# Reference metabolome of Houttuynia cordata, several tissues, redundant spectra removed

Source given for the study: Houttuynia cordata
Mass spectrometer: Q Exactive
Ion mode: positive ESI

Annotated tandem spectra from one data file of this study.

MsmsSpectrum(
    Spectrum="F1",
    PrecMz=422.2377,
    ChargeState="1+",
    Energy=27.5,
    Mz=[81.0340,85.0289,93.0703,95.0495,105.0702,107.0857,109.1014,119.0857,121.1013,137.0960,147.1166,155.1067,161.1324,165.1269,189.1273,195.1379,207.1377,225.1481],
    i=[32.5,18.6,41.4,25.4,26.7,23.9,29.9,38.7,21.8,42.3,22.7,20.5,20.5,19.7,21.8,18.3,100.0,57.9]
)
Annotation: The ion is C19H36NO9+.
Annotated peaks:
- 81.0340 C5H5O+
- 85.0289 C4H5O2+
- 93.0703 C7H9+
- 95.0495 C6H7O+
- 105.0702 C8H9+
- 107.0857 C8H11+
- 109.1014 C8H13+
- 119.0857 C9H11+
- 121.1013 C9H13+
- 137.0960 C9H13O+
- 147.1166 C11H15+
- 155.1067 C9H15O2+
- 161.1324 C12H17+
- 165.1269 C11H17O+
- 189.1273 C13H17O+
- 195.1379 C12H19O2+
- 207.1377 C13H19O2+
- 225.1481 C13H21O3+ (C6H15NO6 lost)

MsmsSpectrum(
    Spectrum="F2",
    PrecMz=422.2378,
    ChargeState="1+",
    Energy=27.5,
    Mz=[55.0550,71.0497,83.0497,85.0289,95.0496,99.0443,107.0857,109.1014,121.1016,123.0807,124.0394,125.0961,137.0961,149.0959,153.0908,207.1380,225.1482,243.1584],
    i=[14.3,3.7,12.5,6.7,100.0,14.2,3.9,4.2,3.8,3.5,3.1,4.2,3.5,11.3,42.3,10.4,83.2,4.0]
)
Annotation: C19H36NO9+; most likely C19H32O9 as [M+NH4]+. No structure assigned.
Annotated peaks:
- 55.0550 C4H7+
- 83.0497 C5H7O+
- 85.0289 C4H5O2+
- 95.0496 C6H7O+
- 99.0443 C5H7O2+
- 109.1014 C8H13+
- 125.0961 C8H13O+
- 149.0959 C10H13O+
- 153.0908 C9H13O2+
- 207.1380 C13H19O2+
- 225.1482 C13H21O3+ (C6H15NO6 lost)
- 243.1584 C13H23O4+ (C6H13NO5 lost)

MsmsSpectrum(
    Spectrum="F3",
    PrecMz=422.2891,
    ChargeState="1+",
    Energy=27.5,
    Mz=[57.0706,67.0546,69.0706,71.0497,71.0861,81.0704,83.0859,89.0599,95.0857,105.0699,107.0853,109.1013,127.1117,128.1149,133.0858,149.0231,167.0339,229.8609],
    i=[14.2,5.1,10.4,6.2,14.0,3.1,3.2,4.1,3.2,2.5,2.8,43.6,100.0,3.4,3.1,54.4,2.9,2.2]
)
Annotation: The ion is C24H40NO5+.
Chance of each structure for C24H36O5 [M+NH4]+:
- CCCCC(CC)COC(=O)c1ccccc1C(=O)OCC(CC)CCC(C)=O (in silico), p=0.11
- something else, p=0.89
Annotated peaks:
- 57.0706 C4H9+
- 67.0546 C5H7+
- 69.0706 C5H9+
- 71.0497 C4H7O+
- 71.0861 C5H11+
- 109.1013 C8H13+
- 127.1117 C8H15O+
- 149.0231 C8H5O3+

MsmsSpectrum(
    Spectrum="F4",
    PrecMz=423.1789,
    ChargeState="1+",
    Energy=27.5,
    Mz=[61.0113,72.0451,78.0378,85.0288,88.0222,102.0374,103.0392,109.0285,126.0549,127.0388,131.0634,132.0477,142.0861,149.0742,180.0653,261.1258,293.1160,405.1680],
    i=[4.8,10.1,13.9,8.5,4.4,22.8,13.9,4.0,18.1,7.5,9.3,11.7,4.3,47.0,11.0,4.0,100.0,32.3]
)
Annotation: C17H31N2O8S+; most likely C17H30N2O8S as [M+H]+. No structure assigned.
Chance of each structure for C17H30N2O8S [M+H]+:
- CC(C)(CO)C(O)C(=O)NCCC(=O)NCCSC(=O)CC(O)CCC(=O)O, p=0.11
- CC(O)(CC(=O)O)CC(=O)SCCNC(=O)CCNC(=O)C(O)C(C)(C)CO (in silico), p=0.05
- something else, p=0.84
Annotated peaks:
- 61.0113 C2H5S+
- 72.0451 C3H6NO+
- 78.0378 C2H8NS+
- 85.0288 C4H5O2+
- 88.0222 C3H6NS+
- 102.0374 C4H8NS+
- 103.0392 C4H7O3+
- 109.0285 C6H5O2+
- 126.0549 C6H8NO2+
- 127.0388 C6H7O3+
- 131.0634 C5H11N2S+
- 132.0477 C5H10NOS+
- 142.0861 C7H12NO2+
- 149.0742 C5H13N2OS+
- 180.0653 C9H10NO3+
- 293.1160 C11H21N2O5S+ (C6H10O3 lost)
- 405.1680 C17H29N2O7S+ (H2O lost)

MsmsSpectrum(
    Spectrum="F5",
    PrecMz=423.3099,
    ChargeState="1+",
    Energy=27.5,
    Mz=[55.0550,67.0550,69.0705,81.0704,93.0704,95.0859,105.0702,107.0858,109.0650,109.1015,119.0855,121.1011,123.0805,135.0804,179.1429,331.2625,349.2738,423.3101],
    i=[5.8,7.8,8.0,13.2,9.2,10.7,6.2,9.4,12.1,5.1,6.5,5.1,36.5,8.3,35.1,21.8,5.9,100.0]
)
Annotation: C25H43O5+; most likely C25H42O5 as [M+H]+. No structure assigned.
Chance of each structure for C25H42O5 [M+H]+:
- CCCCCc1oc(C=CCCCCCCCCC(=O)OCC(O)CO)c(C)c1C (in silico), p=0.16
- something else, p=0.84
Annotated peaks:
- 55.0550 C4H7+
- 67.0550 C5H7+
- 69.0705 C5H9+
- 81.0704 C6H9+
- 93.0704 C7H9+
- 95.0859 C7H11+
- 105.0702 C8H9+
- 107.0858 C8H11+
- 109.0650 C7H9O+
- 109.1015 C8H13+
- 119.0855 C9H11+
- 121.1011 C9H13+
- 123.0805 C8H11O+
- 135.0804 C9H11O+
- 179.1429 C12H19O+
- 331.2625 C22H35O2+ (C3H8O3 lost)
- 349.2738 C22H37O3+ (C3H6O2 lost)
- 423.3101 C25H43O5+ (precursor)

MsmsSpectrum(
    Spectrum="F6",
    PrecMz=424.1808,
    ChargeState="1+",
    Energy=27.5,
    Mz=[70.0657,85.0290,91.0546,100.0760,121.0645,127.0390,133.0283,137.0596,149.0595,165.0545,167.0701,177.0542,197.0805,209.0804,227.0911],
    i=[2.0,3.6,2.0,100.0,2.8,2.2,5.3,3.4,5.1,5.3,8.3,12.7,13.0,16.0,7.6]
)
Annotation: Best ion formula, uncertain: C17H30NO11+.
Annotated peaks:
- 133.0283 C8H5O2+
- 149.0595 C9H9O2+
- 165.0545 C9H9O3+
- 167.0701 C9H11O3+
- 177.0542 C10H9O3+
- 197.0805 C10H13O4+
- 209.0804 C11H13O4+
- 227.0911 C11H15O5+ (C6H15NO6 lost)

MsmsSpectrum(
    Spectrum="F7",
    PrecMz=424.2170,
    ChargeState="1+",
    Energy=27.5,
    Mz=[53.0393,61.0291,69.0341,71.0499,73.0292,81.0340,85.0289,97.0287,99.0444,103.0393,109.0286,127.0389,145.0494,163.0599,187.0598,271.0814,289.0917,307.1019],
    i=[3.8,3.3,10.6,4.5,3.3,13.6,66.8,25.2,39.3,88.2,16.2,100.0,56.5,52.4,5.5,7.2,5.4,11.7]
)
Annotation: C18H34NO10+; most likely C18H30O10 as [M+NH4]+. No structure assigned.
Chance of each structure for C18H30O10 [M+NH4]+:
- CCC=CCCOC1OC(COC(=O)CC(C)(O)CC(=O)O)C(O)C(O)C1O (in silico), p=0.16
- something else, p=0.84
Annotated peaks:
- 69.0341 C4H5O+
- 71.0499 C4H7O+
- 81.0340 C5H5O+
- 85.0289 C4H5O2+
- 97.0287 C5H5O2+
- 99.0444 C5H7O2+
- 103.0393 C4H7O3+
- 109.0286 C6H5O2+
- 127.0389 C6H7O3+
- 145.0494 C6H9O4+
- 163.0599 C6H11O5+
- 187.0598 C8H11O5+
- 307.1019 C12H19O9+ (C6H15NO lost)

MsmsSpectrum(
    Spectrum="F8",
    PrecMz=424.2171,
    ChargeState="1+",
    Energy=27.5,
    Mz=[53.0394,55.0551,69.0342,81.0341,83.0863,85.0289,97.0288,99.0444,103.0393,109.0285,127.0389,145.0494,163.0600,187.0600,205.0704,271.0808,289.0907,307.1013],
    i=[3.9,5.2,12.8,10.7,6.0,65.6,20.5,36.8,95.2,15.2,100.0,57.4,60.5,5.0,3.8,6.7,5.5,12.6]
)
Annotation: C18H34NO10+; most likely C18H30O10 as [M+NH4]+. No structure assigned.
Chance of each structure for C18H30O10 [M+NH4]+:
- CCC=CCCOC1OC(COC(=O)CC(C)(O)CC(=O)O)C(O)C(O)C1O (in silico), p=0.16
- something else, p=0.84
Annotated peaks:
- 55.0551 C4H7+
- 69.0342 C4H5O+
- 81.0341 C5H5O+
- 83.0863 C6H11+
- 85.0289 C4H5O2+
- 97.0288 C5H5O2+
- 99.0444 C5H7O2+
- 103.0393 C4H7O3+
- 109.0285 C6H5O2+
- 127.0389 C6H7O3+
- 145.0494 C6H9O4+
- 163.0600 C6H11O5+
- 187.0600 C8H11O5+

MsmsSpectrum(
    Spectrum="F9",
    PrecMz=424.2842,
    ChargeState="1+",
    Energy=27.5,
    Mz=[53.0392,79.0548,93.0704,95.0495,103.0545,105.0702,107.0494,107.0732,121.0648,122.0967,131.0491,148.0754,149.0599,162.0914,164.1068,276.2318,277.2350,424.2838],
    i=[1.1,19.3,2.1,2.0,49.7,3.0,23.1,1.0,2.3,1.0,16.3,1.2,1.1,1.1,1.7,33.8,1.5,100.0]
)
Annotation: C27H38NO3+; most likely C27H37NO3 as [M+H]+. No structure assigned.
Annotated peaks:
- 79.0548 C6H7+
- 93.0704 C7H9+
- 95.0495 C6H7O+
- 103.0545 C8H7+
- 105.0702 C8H9+
- 107.0494 C7H7O+
- 121.0648 C8H9O+
- 131.0491 C9H7O+
- 276.2318 C18H30NO+ (C9H8O2 lost)
- 424.2838 C27H38NO3+ (precursor)

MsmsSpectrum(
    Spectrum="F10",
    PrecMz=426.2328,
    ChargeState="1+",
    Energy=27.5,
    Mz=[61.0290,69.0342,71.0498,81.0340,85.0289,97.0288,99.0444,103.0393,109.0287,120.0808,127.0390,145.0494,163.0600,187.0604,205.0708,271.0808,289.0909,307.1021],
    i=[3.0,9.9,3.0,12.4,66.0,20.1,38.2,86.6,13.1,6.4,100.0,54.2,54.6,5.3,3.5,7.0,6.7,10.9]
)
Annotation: C18H36NO10+; most likely C18H32O10 as [M+NH4]+. No structure assigned.
Annotated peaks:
- 69.0342 C4H5O+
- 81.0340 C5H5O+
- 85.0289 C4H5O2+
- 97.0288 C5H5O2+
- 99.0444 C5H7O2+
- 103.0393 C4H7O3+
- 109.0287 C6H5O2+
- 127.0390 C6H7O3+
- 145.0494 C6H9O4+
- 163.0600 C6H11O5+
- 187.0604 C8H11O5+

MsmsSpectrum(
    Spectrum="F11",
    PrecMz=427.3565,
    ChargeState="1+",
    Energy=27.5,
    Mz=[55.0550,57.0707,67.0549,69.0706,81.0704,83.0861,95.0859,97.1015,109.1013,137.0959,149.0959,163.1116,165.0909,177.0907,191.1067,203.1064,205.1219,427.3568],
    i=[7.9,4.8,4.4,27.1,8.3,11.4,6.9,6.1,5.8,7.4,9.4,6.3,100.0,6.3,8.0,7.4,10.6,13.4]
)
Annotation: The ion is C29H47O2+.
Annotated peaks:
- 55.0550 C4H7+
- 57.0707 C4H9+
- 67.0549 C5H7+
- 69.0706 C5H9+
- 81.0704 C6H9+
- 83.0861 C6H11+
- 95.0859 C7H11+
- 97.1015 C7H13+
- 109.1013 C8H13+
- 137.0959 C9H13O+
- 149.0959 C10H13O+
- 163.1116 C11H15O+
- 165.0909 C10H13O2+
- 177.0907 C11H13O2+
- 191.1067 C12H15O2+
- 203.1064 C13H15O2+
- 205.1219 C13H17O2+
- 427.3568 C29H47O2+ (precursor)

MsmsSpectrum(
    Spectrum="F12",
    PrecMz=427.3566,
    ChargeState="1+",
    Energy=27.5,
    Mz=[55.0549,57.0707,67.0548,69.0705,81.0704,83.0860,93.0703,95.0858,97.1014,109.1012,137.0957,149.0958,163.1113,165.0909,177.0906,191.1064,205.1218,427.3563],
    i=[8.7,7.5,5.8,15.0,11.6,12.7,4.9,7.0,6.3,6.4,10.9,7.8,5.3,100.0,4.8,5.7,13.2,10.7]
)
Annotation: The ion is C29H47O2+.
Annotated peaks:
- 55.0549 C4H7+
- 57.0707 C4H9+
- 67.0548 C5H7+
- 69.0705 C5H9+
- 81.0704 C6H9+
- 83.0860 C6H11+
- 93.0703 C7H9+
- 95.0858 C7H11+
- 97.1014 C7H13+
- 109.1012 C8H13+
- 137.0957 C9H13O+
- 149.0958 C10H13O+
- 163.1113 C11H15O+
- 165.0909 C10H13O2+
- 177.0906 C11H13O2+
- 191.1064 C12H15O2+
- 205.1218 C13H17O2+
- 427.3563 C29H47O2+ (precursor)

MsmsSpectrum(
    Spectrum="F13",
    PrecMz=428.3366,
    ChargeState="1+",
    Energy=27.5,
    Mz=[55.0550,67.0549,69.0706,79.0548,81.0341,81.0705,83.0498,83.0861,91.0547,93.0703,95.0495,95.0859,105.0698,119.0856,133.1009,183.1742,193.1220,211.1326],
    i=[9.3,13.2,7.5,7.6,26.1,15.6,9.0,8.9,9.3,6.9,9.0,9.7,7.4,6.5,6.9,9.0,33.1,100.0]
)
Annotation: Best ion formula, uncertain: C24H46NO5+.
Annotated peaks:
- 55.0550 C4H7+
- 67.0549 C5H7+
- 69.0706 C5H9+
- 79.0548 C6H7+
- 81.0341 C5H5O+
- 81.0705 C6H9+
- 83.0498 C5H7O+
- 83.0861 C6H11+
- 91.0547 C7H7+
- 93.0703 C7H9+
- 95.0495 C6H7O+
- 95.0859 C7H11+
- 105.0698 C8H9+
- 119.0856 C9H11+
- 133.1009 C10H13+
- 183.1742 C12H23O+
- 193.1220 C12H17O2+
- 211.1326 C12H19O3+

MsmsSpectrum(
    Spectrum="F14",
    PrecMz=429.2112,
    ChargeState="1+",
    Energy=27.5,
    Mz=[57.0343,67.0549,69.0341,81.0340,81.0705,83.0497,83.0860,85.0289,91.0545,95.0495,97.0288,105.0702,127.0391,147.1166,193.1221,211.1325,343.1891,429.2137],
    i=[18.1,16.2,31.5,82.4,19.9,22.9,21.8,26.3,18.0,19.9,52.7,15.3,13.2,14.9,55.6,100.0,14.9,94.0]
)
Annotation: The ion is C21H33O9+.
Annotated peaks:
- 57.0343 C3H5O+
- 67.0549 C5H7+
- 69.0341 C4H5O+
- 81.0340 C5H5O+
- 81.0705 C6H9+
- 83.0497 C5H7O+
- 83.0860 C6H11+
- 85.0289 C4H5O2+
- 91.0545 C7H7+
- 95.0495 C6H7O+
- 97.0288 C5H5O2+
- 105.0702 C8H9+
- 127.0391 C6H7O3+
- 147.1166 C11H15+
- 193.1221 C12H17O2+
- 211.1325 C12H19O3+
- 429.2137 C21H33O9+ (precursor)

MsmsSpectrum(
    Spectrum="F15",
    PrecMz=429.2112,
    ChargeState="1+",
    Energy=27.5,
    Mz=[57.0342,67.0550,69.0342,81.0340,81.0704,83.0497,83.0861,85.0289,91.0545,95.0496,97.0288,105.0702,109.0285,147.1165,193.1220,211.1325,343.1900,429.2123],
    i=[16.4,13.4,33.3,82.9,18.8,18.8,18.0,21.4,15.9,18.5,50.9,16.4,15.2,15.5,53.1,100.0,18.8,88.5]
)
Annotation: The ion is C21H33O9+.
Annotated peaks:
- 57.0342 C3H5O+
- 67.0550 C5H7+
- 69.0342 C4H5O+
- 81.0340 C5H5O+
- 81.0704 C6H9+
- 83.0497 C5H7O+
- 83.0861 C6H11+
- 85.0289 C4H5O2+
- 91.0545 C7H7+
- 95.0496 C6H7O+
- 97.0288 C5H5O2+
- 105.0702 C8H9+
- 109.0285 C6H5O2+
- 147.1165 C11H15+
- 193.1220 C12H17O2+
- 211.1325 C12H19O3+
- 429.2123 C21H33O9+ (precursor)

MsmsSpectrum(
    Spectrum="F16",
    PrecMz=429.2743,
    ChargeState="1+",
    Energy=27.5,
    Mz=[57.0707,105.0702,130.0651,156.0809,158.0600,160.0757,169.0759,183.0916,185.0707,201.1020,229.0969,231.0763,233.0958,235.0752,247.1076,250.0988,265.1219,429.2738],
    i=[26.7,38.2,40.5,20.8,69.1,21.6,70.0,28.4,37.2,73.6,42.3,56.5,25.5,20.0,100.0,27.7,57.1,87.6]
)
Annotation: Best ion formula, uncertain: C25H37N2O4+.
Annotated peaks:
- 57.0707 C4H9+
- 105.0702 C8H9+
- 130.0651 C9H8N+
- 156.0809 C11H10N+
- 158.0600 C10H8NO+
- 160.0757 C10H10NO+
- 169.0759 C11H9N2+
- 183.0916 C12H11N2+
- 185.0707 C11H9N2O+
- 201.1020 C12H13N2O+
- 229.0969 C13H13N2O2+
- 231.0763 C12H11N2O3+ (C13H26O lost)
- 233.0958 C17H13O+ (C8H24N2O3 lost)
- 235.0752 C16H11O2+ (C9H26N2O2 lost)
- 247.1076 C13H15N2O3+ (C12H22O lost)
- 429.2738 C25H37N2O4+ (precursor)

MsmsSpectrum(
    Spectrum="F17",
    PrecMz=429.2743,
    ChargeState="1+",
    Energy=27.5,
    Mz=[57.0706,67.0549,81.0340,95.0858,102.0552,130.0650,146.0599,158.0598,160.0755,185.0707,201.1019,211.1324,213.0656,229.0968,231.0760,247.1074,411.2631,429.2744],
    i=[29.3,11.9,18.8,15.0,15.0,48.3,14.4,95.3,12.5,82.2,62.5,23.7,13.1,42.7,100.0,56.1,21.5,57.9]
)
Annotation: C25H37N2O4+; most likely C25H36N2O4 as [M+H]+. No structure assigned.
Chance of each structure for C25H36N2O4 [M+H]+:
- CCCCCCCCCCCC(=O)CC(=O)NC(Cc1c[nH]c2ccccc12)C(=O)O (in silico), p=0.13
- something else, p=0.87
Annotated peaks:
- 57.0706 C4H9+
- 67.0549 C5H7+
- 81.0340 C5H5O+
- 95.0858 C7H11+
- 102.0552 C4H8NO2+
- 130.0650 C9H8N+
- 146.0599 C9H8NO+
- 158.0598 C10H8NO+
- 160.0755 C10H10NO+
- 185.0707 C11H9N2O+
- 201.1019 C12H13N2O+
- 211.1324 C12H19O3+
- 213.0656 C12H9N2O2+
- 229.0968 C13H13N2O2+
- 231.0760 C12H11N2O3+ (C13H26O lost)
- 247.1074 C13H15N2O3+ (C12H22O lost)
- 411.2631 C25H35N2O3+ (H2O lost)
- 429.2744 C25H37N2O4+ (precursor)

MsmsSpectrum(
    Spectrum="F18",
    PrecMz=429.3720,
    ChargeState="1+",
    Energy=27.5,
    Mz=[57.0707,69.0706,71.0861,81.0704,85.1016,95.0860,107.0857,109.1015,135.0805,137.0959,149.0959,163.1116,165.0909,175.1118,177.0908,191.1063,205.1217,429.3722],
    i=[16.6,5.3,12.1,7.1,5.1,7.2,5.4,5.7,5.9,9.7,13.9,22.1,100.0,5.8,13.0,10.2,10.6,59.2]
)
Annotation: The ion is C29H49O2+.
Annotated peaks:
- 57.0707 C4H9+
- 69.0706 C5H9+
- 71.0861 C5H11+
- 81.0704 C6H9+
- 85.1016 C6H13+
- 95.0860 C7H11+
- 107.0857 C8H11+
- 109.1015 C8H13+
- 135.0805 C9H11O+
- 137.0959 C9H13O+
- 149.0959 C10H13O+
- 163.1116 C11H15O+
- 165.0909 C10H13O2+
- 175.1118 C12H15O+
- 177.0908 C11H13O2+
- 191.1063 C12H15O2+
- 205.1217 C13H17O2+
- 429.3722 C29H49O2+ (precursor)

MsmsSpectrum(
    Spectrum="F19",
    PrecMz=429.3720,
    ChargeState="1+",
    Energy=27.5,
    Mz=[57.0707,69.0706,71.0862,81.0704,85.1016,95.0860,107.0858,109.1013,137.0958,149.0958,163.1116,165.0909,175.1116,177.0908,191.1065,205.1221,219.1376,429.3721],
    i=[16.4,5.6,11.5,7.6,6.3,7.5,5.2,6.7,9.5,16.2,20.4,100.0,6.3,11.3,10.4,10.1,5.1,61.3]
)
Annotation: The ion is C29H49O2+.
Annotated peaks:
- 57.0707 C4H9+
- 69.0706 C5H9+
- 71.0862 C5H11+
- 81.0704 C6H9+
- 85.1016 C6H13+
- 95.0860 C7H11+
- 107.0858 C8H11+
- 109.1013 C8H13+
- 137.0958 C9H13O+
- 149.0958 C10H13O+
- 163.1116 C11H15O+
- 165.0909 C10H13O2+
- 175.1116 C12H15O+
- 177.0908 C11H13O2+
- 191.1065 C12H15O2+
- 205.1221 C13H17O2+
- 219.1376 C14H19O2+
- 429.3721 C29H49O2+ (precursor)

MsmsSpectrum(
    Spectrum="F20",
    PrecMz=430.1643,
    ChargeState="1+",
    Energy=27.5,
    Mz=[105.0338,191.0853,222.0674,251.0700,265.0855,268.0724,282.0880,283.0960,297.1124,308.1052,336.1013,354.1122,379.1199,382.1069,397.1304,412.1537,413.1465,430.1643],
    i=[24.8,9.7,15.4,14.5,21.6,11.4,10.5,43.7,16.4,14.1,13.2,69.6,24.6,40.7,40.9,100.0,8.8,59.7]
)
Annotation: The ion is C26H24NO5+.
Annotated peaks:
- 105.0338 C7H5O+
- 191.0853 C15H11+
- 222.0674 C15H10O2+•
- 251.0700 C16H11O3+ (C10H13NO2 lost)
- 265.0855 C17H13O3+ (C9H11NO2 lost)
- 268.0724 C16H12O4+•
- 282.0880 C17H14O4+•
- 283.0960 C17H15O4+ (C9H9NO lost)
- 297.1124 C18H17O4+ (C8H7NO lost)
- 308.1052 C19H16O4+•
- 336.1013 C23H14NO2+ (C3H10O3 lost)
- 354.1122 C23H16NO3+ (C3H8O2 lost)
- 379.1199 C25H17NO3+•
- 382.1069 C24H16NO4+ (C2H8O lost)
- 397.1304 C25H19NO4+•
- 412.1537 C26H22NO4+ (H2O lost)
- 430.1643 C26H24NO5+ (precursor)

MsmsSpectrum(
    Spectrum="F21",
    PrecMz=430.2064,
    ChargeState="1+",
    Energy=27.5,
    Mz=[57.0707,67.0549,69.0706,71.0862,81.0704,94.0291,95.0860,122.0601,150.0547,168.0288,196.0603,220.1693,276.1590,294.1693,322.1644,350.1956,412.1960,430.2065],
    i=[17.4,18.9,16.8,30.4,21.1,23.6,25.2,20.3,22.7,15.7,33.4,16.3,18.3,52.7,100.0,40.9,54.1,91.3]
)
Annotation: The ion is C20H32NO9+.
Annotated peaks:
- 57.0707 C4H9+
- 67.0549 C5H7+
- 69.0706 C5H9+
- 71.0862 C5H11+
- 81.0704 C6H9+
- 94.0291 C5H4NO+
- 95.0860 C7H11+
- 122.0601 C7H8NO+
- 150.0547 C8H8NO2+
- 168.0288 C7H6NO4+
- 196.0603 C9H10NO4+
- 220.1693 C14H22NO+
- 276.1590 C16H22NO3+ (C4H10O6 lost)
- 294.1693 C16H24NO4+ (C4H8O5 lost)
- 322.1644 C17H24NO5+ (C3H8O4 lost)
- 350.1956 C19H28NO5+ (CH4O4 lost)
- 412.1960 C20H30NO8+ (H2O lost)
- 430.2065 C20H32NO9+ (precursor)

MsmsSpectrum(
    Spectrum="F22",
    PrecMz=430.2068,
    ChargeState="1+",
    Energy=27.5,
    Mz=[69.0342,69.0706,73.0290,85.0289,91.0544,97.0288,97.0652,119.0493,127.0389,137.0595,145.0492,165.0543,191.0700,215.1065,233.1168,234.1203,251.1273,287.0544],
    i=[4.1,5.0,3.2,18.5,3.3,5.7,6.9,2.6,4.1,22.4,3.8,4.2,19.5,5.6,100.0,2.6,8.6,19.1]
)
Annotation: C20H32NO9+; most likely C20H28O9 as [M+NH4]+. No structure assigned.
Annotated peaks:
- 69.0342 C4H5O+
- 69.0706 C5H9+
- 85.0289 C4H5O2+
- 97.0288 C5H5O2+
- 97.0652 C6H9O+
- 127.0389 C6H7O3+
- 137.0595 C8H9O2+
- 165.0543 C9H9O3+
- 191.0700 C11H11O3+
- 215.1065 C14H15O2+
- 233.1168 C14H17O3+ (C6H15NO6 lost)
- 251.1273 C14H19O4+ (C6H13NO5 lost)

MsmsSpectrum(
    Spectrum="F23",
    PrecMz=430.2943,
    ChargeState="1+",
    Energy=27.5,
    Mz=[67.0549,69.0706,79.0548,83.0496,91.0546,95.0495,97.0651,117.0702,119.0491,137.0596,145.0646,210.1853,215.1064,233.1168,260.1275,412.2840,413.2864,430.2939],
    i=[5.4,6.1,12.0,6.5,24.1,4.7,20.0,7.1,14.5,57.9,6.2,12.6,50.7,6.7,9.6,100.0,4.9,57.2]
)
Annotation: The ion is C26H40NO4+.
Annotated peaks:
- 67.0549 C5H7+
- 69.0706 C5H9+
- 79.0548 C6H7+
- 83.0496 C5H7O+
- 91.0546 C7H7+
- 95.0495 C6H7O+
- 97.0651 C6H9O+
- 117.0702 C9H9+
- 119.0491 C8H7O+
- 137.0596 C8H9O2+
- 145.0646 C10H9O+
- 210.1853 C13H24NO+
- 215.1064 C14H15O2+
- 233.1168 C14H17O3+ (C12H23NO lost)
- 260.1275 C15H18NO3+ (C11H22O lost)
- 412.2840 C26H38NO3+ (H2O lost)
- 430.2939 C26H40NO4+ (precursor)

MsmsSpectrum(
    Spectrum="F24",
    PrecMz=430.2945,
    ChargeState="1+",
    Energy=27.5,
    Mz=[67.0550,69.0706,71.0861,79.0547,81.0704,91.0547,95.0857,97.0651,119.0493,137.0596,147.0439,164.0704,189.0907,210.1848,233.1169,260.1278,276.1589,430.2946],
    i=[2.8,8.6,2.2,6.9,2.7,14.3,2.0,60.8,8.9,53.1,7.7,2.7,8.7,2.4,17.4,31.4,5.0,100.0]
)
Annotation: The ion is C26H40NO4+.
Annotated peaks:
- 67.0550 C5H7+
- 69.0706 C5H9+
- 79.0547 C6H7+
- 81.0704 C6H9+
- 91.0547 C7H7+
- 97.0651 C6H9O+
- 119.0493 C8H7O+
- 137.0596 C8H9O2+
- 147.0439 C9H7O2+
- 164.0704 C9H10NO2+
- 189.0907 C12H13O2+
- 233.1169 C14H17O3+ (C12H23NO lost)
- 260.1278 C15H18NO3+ (C11H22O lost)
- 276.1589 C16H22NO3+ (C10H18O lost)
- 430.2946 C26H40NO4+ (precursor)

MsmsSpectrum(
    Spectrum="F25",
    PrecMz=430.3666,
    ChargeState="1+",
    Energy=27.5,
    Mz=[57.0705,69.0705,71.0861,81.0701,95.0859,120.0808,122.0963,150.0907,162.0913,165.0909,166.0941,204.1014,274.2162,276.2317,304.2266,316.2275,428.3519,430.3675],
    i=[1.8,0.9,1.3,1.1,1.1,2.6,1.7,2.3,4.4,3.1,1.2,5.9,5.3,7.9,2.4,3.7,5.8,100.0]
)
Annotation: Best ion formula, uncertain: C28H48NO2+.
Annotated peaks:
- 57.0705 C4H9+
- 69.0705 C5H9+
- 71.0861 C5H11+
- 81.0701 C6H9+
- 95.0859 C7H11+
- 120.0808 C8H10N+
- 122.0963 C8H12N+
- 150.0907 C9H12NO+
- 162.0913 C10H12NO+
- 165.0909 C10H13O2+
- 204.1014 C12H14NO2+
- 274.2162 C18H28NO+ (C10H20O lost)
- 276.2317 C18H30NO+ (C10H18O lost)
- 304.2266 C19H30NO2+ (C9H18 lost)
- 316.2275 C20H30NO2+ (C8H18 lost)
- 430.3675 C28H48NO2+ (precursor)

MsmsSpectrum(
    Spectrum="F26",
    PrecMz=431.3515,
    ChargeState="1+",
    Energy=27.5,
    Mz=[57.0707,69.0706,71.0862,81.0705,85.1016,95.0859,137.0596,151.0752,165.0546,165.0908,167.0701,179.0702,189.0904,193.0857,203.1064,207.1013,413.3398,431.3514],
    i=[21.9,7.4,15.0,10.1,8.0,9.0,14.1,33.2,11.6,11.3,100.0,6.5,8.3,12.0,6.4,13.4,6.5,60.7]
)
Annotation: The ion is C28H47O3+.
Annotated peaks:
- 57.0707 C4H9+
- 69.0706 C5H9+
- 71.0862 C5H11+
- 81.0705 C6H9+
- 85.1016 C6H13+
- 95.0859 C7H11+
- 137.0596 C8H9O2+
- 151.0752 C9H11O2+
- 165.0546 C9H9O3+
- 165.0908 C10H13O2+
- 167.0701 C9H11O3+
- 179.0702 C10H11O3+
- 189.0904 C12H13O2+
- 193.0857 C11H13O3+
- 203.1064 C13H15O2+
- 207.1013 C12H15O3+
- 431.3514 C28H47O3+ (precursor)

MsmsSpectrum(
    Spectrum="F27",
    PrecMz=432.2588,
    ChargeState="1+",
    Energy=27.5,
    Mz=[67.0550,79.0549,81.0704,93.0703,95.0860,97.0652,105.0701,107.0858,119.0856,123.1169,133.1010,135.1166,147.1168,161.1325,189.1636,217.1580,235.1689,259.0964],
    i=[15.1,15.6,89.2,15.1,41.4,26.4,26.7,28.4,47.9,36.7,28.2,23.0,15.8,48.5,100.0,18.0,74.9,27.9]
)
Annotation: C21H38NO8+; most likely C21H34O8 as [M+NH4]+. No structure assigned. Class: Prenol lipids.
Annotated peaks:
- 67.0550 C5H7+
- 79.0549 C6H7+
- 81.0704 C6H9+
- 93.0703 C7H9+
- 95.0860 C7H11+
- 97.0652 C6H9O+
- 105.0701 C8H9+
- 107.0858 C8H11+
- 119.0856 C9H11+
- 123.1169 C9H15+
- 133.1010 C10H13+
- 135.1166 C10H15+
- 147.1168 C11H15+
- 161.1325 C12H17+
- 189.1636 C14H21+
- 217.1580 C15H21O+
- 235.1689 C15H23O2+ (C6H15NO6 lost)

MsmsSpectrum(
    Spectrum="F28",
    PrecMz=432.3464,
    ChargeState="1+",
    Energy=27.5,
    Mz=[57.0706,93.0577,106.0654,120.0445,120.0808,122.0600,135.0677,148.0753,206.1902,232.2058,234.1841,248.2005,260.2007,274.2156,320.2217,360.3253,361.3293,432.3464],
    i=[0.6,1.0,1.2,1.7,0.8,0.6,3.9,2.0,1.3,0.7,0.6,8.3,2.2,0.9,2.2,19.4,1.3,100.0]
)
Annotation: C27H46NO3+; most likely C27H45NO3 as [M+H]+. No structure assigned.
Annotated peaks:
- 106.0654 C7H8N+
- 120.0445 C7H6NO+
- 120.0808 C8H10N+
- 135.0677 C8H9NO+•
- 148.0753 C9H10NO+
- 206.1902 C14H24N+
- 248.2005 C16H26NO+ (C11H20O2 lost)
- 260.2007 C17H26NO+ (C10H20O2 lost)
- 320.2217 C19H30NO3+ (C8H16 lost)
- 360.3253 C24H42NO+ (C3H4O2 lost)
- 432.3464 C27H46NO3+ (precursor)

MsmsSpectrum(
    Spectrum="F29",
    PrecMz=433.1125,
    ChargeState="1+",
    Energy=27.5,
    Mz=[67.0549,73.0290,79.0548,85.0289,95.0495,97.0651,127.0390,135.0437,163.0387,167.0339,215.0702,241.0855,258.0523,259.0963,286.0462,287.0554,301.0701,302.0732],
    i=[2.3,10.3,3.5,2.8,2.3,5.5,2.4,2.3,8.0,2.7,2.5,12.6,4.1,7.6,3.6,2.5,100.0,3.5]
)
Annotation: The ion is C21H21O10+.
Annotated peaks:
- 73.0290 C3H5O2+
- 97.0651 C6H9O+
- 163.0387 C9H7O3+
- 241.0855 C15H13O3+ (C6H8O7 lost)
- 259.0963 C15H15O4+ (C6H6O6 lost)
- 301.0701 C16H13O6+ (C5H8O4 lost)
